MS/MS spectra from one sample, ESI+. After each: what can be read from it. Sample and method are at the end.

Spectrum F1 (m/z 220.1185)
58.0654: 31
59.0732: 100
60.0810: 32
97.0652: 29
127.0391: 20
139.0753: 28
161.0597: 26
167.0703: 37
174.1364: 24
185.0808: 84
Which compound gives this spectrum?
Likely formula C9H17NO5 ([M+H]+, ion C9H18NO5+). Confidence 0.74. Retention 2.7 min.
Structure candidates for C9H17NO5 [M+H]+, most likely first: pantothenic acid, CC(C)(CO)C(O)C(=O)NCCC(=O)O: 25%; other: 75%
Fragment ions: 185.0808: C9H13O4+ (loss of H2O + NH3); 167.0703: C9H11O3+ (loss of 2 H2O + NH3); 139.0753: C8H11O2+ (loss of CH7NO3); 127.0391: C6H7O3+ (loss of C3H11NO2); 97.0652: C6H9O+ (loss of C3H9NO4); 60.0810: C3H10N+ (loss of C6H8O5); 58.0654: C3H8N+ (loss of C6H10O5)

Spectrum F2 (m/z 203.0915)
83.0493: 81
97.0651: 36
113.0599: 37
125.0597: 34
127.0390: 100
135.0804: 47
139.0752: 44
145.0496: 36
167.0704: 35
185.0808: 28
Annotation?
Ion formula C9H15O5+; adduct and structure open. Confidence 0.98. Retention 2.6 min.
Fragment ions: 185.0808: C9H13O4+ (loss of H2O); 167.0704: C9H11O3+ (loss of 2 H2O); 145.0496: C6H9O4+ (loss of C3H6O); 139.0752: C8H11O2+ (loss of CH2O2 + H2O); 127.0390: C6H7O3+ (loss of C3H8O2); 125.0597: C7H9O2+ (loss of C2H6O3); 113.0599: C6H9O2+ (loss of C3H6O3); 97.0651: C6H9O+ (loss of C3H6O4); 83.0493: C5H7O+ (loss of C4H8O4)

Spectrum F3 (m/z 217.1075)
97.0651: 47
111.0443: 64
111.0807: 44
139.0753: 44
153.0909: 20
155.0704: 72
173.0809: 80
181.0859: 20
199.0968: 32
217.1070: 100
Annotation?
Ion formula C10H17O5+; adduct and structure open. Confidence 0.98. Retention 2.6 min.
Fragment ions: 217.1070: C10H17O5+ precursor; 199.0968: C10H15O4+ (loss of H2O); 181.0859: C10H13O3+ (loss of 2 H2O); 173.0809: C8H13O4+ (loss of C2H4O); 155.0704: C8H11O3+ (loss of C2H6O2); 153.0909: C9H13O2+ (loss of CH2O2 + H2O); 139.0753: C8H11O2+ (loss of C2H6O3); 111.0807: C7H11O+ (loss of C3H6O4); 111.0443: C6H7O2+ (loss of C4H10O3); 97.0651: C6H9O+ (loss of C4H8O4)

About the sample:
Source given for the study: Cyanobacteria
Acquired on: Q Exactive
Preparation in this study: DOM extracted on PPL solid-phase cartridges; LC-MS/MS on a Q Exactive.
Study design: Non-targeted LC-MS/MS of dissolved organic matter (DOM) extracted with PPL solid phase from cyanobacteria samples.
Extract: PPL solid phase extraction
Material: dissolved organic matter PPL extract
Dataset: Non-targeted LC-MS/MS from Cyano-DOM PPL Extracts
